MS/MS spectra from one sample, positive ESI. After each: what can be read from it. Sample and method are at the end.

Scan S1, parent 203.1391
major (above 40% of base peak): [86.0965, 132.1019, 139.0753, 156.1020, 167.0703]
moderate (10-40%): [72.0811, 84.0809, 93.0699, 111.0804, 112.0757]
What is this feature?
Ion C9H19N2O3+, likely [M+H]+ of C9H18N2O3; structure open. Elutes at 45 s.
Fragment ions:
  156.1020 C8H14NO2+ loss of CH5NO
  139.0753 C8H11O2+ loss of CH8N2O
  132.1019 C6H14NO2+ loss of C3H5NO
  112.0757 C6H10NO+ loss of C3H9NO2
  111.0804 C7H11O+ loss of C2H8N2O2
  93.0699 C7H9+ loss of C2H10N2O3
  86.0965 C5H12N+ loss of C4H7NO3
  84.0809 C5H10N+ loss of C4H9NO3
  72.0811 C4H10N+ loss of C5H9NO3
Possible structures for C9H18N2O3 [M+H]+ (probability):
  Ala-Leu, CC(C)CC(NC(=O)C(C)N)C(=O)O, p=0.28
  Ala-Ile, CCC(C)C(NC(=O)C(C)N)C(=O)O, p=0.12
  H-Beta-Ala-Leu-OH, CC(C)CC(NC(=O)CCN)C(=O)O, p=0.04
  not listed, p=0.56

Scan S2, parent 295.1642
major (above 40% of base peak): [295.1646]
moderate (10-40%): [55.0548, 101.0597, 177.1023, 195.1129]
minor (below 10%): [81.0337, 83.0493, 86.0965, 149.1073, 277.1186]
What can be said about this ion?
Ion formula probably C15H23N2O4+. Elutes at 52 s.
Fragment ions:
  295.1646 precursor
  195.1129 C10H15N2O2+ loss of C5H8O2
  177.1023 C10H13N2O+ loss of C5H10O3
  149.1073 C9H13N2+ loss of C6H10O4
  101.0597 C5H9O2+ loss of C10H14N2O2
  86.0965 C5H12N+
  83.0493 C5H7O+
  81.0337 C5H5O+
  55.0548 C4H7+

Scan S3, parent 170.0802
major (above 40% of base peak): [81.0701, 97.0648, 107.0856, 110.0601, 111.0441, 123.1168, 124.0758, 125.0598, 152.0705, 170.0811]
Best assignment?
The ion is C8H12NO3+. Elutes at 53 s.
Fragment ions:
  170.0811 precursor
  152.0705 C8H10NO2+ loss of H2O
  125.0598 C7H9O2+ loss of CH3NO
  124.0758 C7H10NO+ loss of CH2O2
  111.0441 C6H7O2+ loss of C2H5NO
  110.0601 C6H8NO+ loss of C2H4O2
  97.0648 C6H9O+ loss of C2H3NO2
  81.0701 C6H9+ loss of C2H3NO3

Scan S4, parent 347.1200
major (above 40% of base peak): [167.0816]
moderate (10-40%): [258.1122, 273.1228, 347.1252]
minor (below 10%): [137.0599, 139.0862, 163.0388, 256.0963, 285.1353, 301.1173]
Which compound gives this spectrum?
Ion C17H19N2O6+, likely [M+H]+ of C17H18N2O6; structure open. Elutes at 53 s.
Fragment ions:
  347.1252 precursor
  301.1173 C16H17N2O4+ loss of CH2O2
  273.1228 C15H17N2O3+ loss of C2H2O3
  258.1122 C15H16NO3+ loss of C2H3NO3
  256.0963 C15H14NO3+ loss of C2H5NO3
  167.0816 C8H11N2O2+ loss of C9H8O4

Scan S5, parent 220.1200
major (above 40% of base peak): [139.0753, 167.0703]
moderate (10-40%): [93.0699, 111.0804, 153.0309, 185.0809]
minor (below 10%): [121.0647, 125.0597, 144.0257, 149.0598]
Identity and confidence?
Unknown. Elutes at 54 s.

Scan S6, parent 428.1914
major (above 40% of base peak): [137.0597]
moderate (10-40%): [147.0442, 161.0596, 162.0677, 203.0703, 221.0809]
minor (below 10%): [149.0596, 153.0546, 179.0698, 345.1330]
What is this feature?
Ion C20H30NO9+, likely [M+NH4]+ of C20H26O9; structure open. Elutes at 55 s.
Fragment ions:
  345.1330 C19H21O6+ loss of CH9NO3
  221.0809 C12H13O4+
  203.0703 C12H11O3+
  179.0698 C10H11O3+
  162.0677 C10H10O2+•
  161.0596 C10H9O2+
  153.0546 C8H9O3+
  149.0596 C9H9O2+
  147.0442 C9H7O2+
  137.0597 C8H9O2+
Possible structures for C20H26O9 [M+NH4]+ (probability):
  COc1cc(C(O)C(CO)Oc2ccc(C(O)C(O)CO)cc2OC)ccc1O, p=0.49
  not listed, p=0.51

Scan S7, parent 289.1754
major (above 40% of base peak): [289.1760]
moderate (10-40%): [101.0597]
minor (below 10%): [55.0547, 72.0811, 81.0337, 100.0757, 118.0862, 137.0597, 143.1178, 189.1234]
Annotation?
The ion is C13H25N2O5+. Elutes at 56 s.
Fragment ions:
  289.1760 precursor
  189.1234 C8H17N2O3+ loss of C5H8O2
  143.1178 C7H15N2O+ loss of C6H10O4
  137.0597 C8H9O2+ loss of C5H16N2O3
  118.0862 C5H12NO2+ loss of C8H13NO3
  101.0597 C5H9O2+ loss of C8H16N2O3
  100.0757 C5H10NO+ loss of C8H15NO4
  81.0337 C5H5O+
  72.0811 C4H10N+
  55.0547 C4H7+

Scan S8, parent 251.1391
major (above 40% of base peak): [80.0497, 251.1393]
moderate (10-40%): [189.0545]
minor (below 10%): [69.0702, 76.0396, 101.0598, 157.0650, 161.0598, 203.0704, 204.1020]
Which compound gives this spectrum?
Ion formula probably C13H19N2O3+. Elutes at 57 s.
Fragment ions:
  251.1393 precursor
  204.1020 C12H14NO2+ loss of CH5NO
  161.0598 C10H9O2+ loss of C3H10N2O
  157.0650 C11H9O+ loss of C2H10N2O2
  101.0598 C5H9O2+ loss of C8H10N2O
  80.0497 C5H6N+ loss of C8H13NO3
  76.0396 C2H6NO2+ loss of C11H13NO
  69.0702 C5H9+ loss of C8H10N2O3

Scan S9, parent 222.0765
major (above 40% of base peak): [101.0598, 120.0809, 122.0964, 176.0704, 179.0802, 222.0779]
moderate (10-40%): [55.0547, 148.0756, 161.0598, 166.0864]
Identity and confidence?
Ion formula probably C11H12NO4+. Elutes at 59 s.
Fragment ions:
  222.0779 precursor
  176.0704 C10H10NO2+ loss of CH2O2
  166.0864 C9H12NO2+ loss of C2O2
  161.0598 C10H9O2+ loss of CH3NO2
  148.0756 C9H10NO+ loss of C2H2O3
  122.0964 C8H12N+ loss of C3O4
  120.0809 C8H10N+ loss of C3H2O4
  101.0598 C5H9O2+ loss of C6H3NO2
  55.0547 C4H7+ loss of C7H5NO4

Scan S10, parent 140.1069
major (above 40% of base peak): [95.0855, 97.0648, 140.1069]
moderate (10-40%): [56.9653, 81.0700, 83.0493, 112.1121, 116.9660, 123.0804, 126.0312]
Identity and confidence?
The ion is C8H14NO+. Elutes at 66 s.
Fragment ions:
  140.1069 precursor
  123.0804 C8H11O+ loss of NH3
  112.1121 C7H14N+ loss of CO
  97.0648 C6H9O+ loss of C2H5N
  95.0855 C7H11+ loss of CH3NO
  83.0493 C5H7O+ loss of C3H7N
  81.0700 C6H9+ loss of C2H5NO

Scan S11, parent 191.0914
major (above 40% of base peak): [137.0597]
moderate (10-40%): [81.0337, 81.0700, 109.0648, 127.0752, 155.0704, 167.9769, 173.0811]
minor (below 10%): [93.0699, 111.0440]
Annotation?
The ion is C8H15O5+. Elutes at 69 s.
Fragment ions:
  173.0811 C8H13O4+ loss of H2O
  155.0704 C8H11O3+ loss of 2 H2O
  137.0597 C8H9O2+ loss of 3 H2O
  127.0752 C7H11O2+ loss of CH2O2 + H2O
  111.0440 C6H7O2+ loss of C2H8O3
  109.0648 C7H9O+ loss of CH6O4
  93.0699 C7H9+ loss of CH6O5
  81.0700 C6H9+ loss of C2H6O5
  81.0337 C5H5O+ loss of C3H10O4

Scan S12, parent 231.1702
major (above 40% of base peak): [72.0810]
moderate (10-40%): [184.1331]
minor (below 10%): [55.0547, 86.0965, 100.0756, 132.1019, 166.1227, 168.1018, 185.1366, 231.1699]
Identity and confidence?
Ion C11H23N2O3+, likely [M+H]+ of C11H22N2O3; structure open. Elutes at 69 s.
Fragment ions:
  231.1699 precursor
  184.1331 C10H18NO2+ loss of CH5NO
  132.1019 C6H14NO2+ loss of C5H9NO
  100.0756 C5H10NO+ loss of C6H13NO2
  86.0965 C5H12N+ loss of C6H11NO3
  72.0810 C4H10N+ loss of C7H13NO3
  55.0547 C4H7+ loss of C7H16N2O3
Possible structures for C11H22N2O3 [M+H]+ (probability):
  Valylleucine, CC(C)CC(NC(=O)C(N)C(C)C)C(=O)O, p=0.08
  ValylIsoleucine, CCC(C)C(NC(=O)C(N)C(C)C)C(=O)O, p=0.05
  not listed, p=0.87

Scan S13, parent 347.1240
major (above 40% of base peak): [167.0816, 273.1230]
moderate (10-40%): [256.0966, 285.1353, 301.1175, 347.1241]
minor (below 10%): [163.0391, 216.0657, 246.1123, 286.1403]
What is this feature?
Ion C17H19N2O6+, likely [M+H]+ of C17H18N2O6; structure open. Elutes at 69 s.
Fragment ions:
  347.1241 precursor
  301.1175 C16H17N2O4+ loss of CH2O2
  273.1230 C15H17N2O3+ loss of C2H2O3
  256.0966 C15H14NO3+ loss of C2H5NO3
  246.1123 C14H16NO3+ loss of C3H3NO3
  216.0657 C12H10NO3+ loss of C5H9NO3
  167.0816 C8H11N2O2+ loss of C9H8O4
  163.0391 C9H7O3+ loss of C8H12N2O3

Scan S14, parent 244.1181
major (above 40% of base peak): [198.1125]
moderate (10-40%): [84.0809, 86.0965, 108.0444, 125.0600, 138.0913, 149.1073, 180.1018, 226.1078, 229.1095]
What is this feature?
Ion C11H18NO5+, likely [M+H]+ of C11H17NO5; structure open. Elutes at 73 s.
Fragment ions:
  226.1078 C11H16NO4+ loss of H2O
  198.1125 C10H16NO3+ loss of CH2O2
  180.1018 C10H14NO2+ loss of CH2O2 + H2O
  138.0913 C8H12NO+ loss of C3H6O4
  125.0600 C7H9O2+ loss of C4H9NO3
  108.0444 C6H6NO+ loss of C5H12O4
  86.0965 C5H12N+ loss of C6H6O5
  84.0809 C5H10N+ loss of C6H8O5
Possible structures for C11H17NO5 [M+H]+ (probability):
  CC(C)C(NC(=O)CC=CCC(=O)O)C(=O)O (in silico), p=0.14
  not listed, p=0.86

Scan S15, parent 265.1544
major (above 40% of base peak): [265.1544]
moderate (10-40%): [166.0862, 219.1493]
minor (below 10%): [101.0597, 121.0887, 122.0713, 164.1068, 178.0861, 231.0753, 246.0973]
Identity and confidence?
Ion C14H21N2O3+, likely [M+H]+ of C14H20N2O3; structure open. Elutes at 74 s.
Fragment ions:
  265.1544 precursor
  219.1493 C13H19N2O+ loss of CH2O2
  178.0861 C10H12NO2+ loss of C4H9NO
  166.0862 C9H12NO2+ loss of C5H9NO
  164.1068 C10H14NO+ loss of C4H7NO2
  101.0597 C5H9O2+ loss of C9H12N2O
Possible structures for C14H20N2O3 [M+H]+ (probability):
  CC(C)C(NC(=O)CNCc1ccccc1)C(=O)O, p=0.07
  Valylphenylalanine, CC(C)C(N)C(=O)NC(Cc1ccccc1)C(=O)O, p=0.06
  Phenylalanylvaline, CC(C)C(NC(=O)C(N)Cc1ccccc1)C(=O)O, p=0.03
  not listed, p=0.84

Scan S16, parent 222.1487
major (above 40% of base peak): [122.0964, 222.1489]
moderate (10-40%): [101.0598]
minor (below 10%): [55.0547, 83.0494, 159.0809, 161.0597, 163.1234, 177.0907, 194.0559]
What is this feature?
The ion is C13H20NO2+. Elutes at 81 s.
Fragment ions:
  222.1489 precursor
  177.0907 C11H13O2+ loss of C2H7N
  159.0809 C11H11O+ loss of C2H9NO
  122.0964 C8H12N+ loss of C5H8O2
  101.0598 C5H9O2+ loss of C8H11N
  83.0494 C5H7O+ loss of C8H13NO
  55.0547 C4H7+ loss of C9H13NO2

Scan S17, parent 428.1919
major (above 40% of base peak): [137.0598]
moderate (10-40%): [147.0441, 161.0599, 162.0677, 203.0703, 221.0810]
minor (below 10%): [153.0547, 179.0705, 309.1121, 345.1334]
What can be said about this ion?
Ion C20H30NO9+, likely [M+NH4]+ of C20H26O9; structure open. Elutes at 82 s.
Fragment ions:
  345.1334 C19H21O6+ loss of CH9NO3
  309.1121 C19H17O4+ loss of CH13NO5
  221.0810 C12H13O4+
  203.0703 C12H11O3+
  179.0705 C10H11O3+
  162.0677 C10H10O2+•
  161.0599 C10H9O2+
  153.0547 C8H9O3+
  147.0441 C9H7O2+
  137.0598 C8H9O2+
Possible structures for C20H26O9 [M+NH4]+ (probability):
  COc1cc(C(O)C(CO)Oc2ccc(C(O)C(O)CO)cc2OC)ccc1O, p=0.49
  not listed, p=0.51

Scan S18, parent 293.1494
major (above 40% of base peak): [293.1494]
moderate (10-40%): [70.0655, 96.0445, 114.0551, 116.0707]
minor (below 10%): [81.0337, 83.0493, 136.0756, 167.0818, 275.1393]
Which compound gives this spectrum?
Ion formula probably C15H21N2O4+. Elutes at 84 s.
Fragment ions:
  293.1494 precursor
  275.1393 C15H19N2O3+ loss of H2O
  167.0818 C8H11N2O2+ loss of C7H10O2
  136.0756 C8H10NO+ loss of C7H11NO3
  116.0707 C5H10NO2+ loss of C10H11NO2
  114.0551 C5H8NO2+ loss of C10H13NO2
  96.0445 C5H6NO+ loss of C10H15NO3
  83.0493 C5H7O+
  81.0337 C5H5O+
  70.0655 C4H8N+

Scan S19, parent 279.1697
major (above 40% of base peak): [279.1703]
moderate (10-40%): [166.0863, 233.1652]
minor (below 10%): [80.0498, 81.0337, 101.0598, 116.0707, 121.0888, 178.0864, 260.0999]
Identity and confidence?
Ion C15H23N2O3+, likely [M+H]+ of C15H22N2O3; structure open. Elutes at 84 s.
Fragment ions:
  279.1703 precursor
  233.1652 C14H21N2O+ loss of CH2O2
  178.0864 C10H12NO2+ loss of C5H11NO
  166.0863 C9H12NO2+ loss of C6H11NO
  116.0707 C5H10NO2+ loss of C10H13NO
  101.0598 C5H9O2+ loss of C10H14N2O
  81.0337 C5H5O+ loss of C10H18N2O2
  80.0498 C5H6N+ loss of C10H17NO3

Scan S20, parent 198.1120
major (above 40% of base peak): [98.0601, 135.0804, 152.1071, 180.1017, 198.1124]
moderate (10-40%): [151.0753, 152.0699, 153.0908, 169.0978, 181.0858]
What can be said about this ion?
The ion is C10H16NO3+. Elutes at 86 s.
Fragment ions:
  198.1124 precursor
  181.0858 C10H13O3+ loss of NH3
  180.1017 C10H14NO2+ loss of H2O
  153.0908 C9H13O2+ loss of CH3NO
  152.1071 C9H14NO+ loss of CH2O2
  152.0699 C8H10NO2+ loss of C2H6O
  151.0753 C9H11O2+ loss of CH5NO
  135.0804 C9H11O+ loss of CH5NO2
  98.0601 C5H8NO+ loss of C5H8O2

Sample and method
Organism or sample type: Homo sapiens
Acquired on: Q Exactive
Preparation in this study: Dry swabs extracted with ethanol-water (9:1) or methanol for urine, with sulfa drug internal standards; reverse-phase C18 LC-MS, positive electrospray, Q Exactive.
This injection: method: C18 positive ESI, Q Exactive; extract: ethanol-water (9:1); material: feces; clinical group: healthy
Project: Amerindians UrbanizationGradient
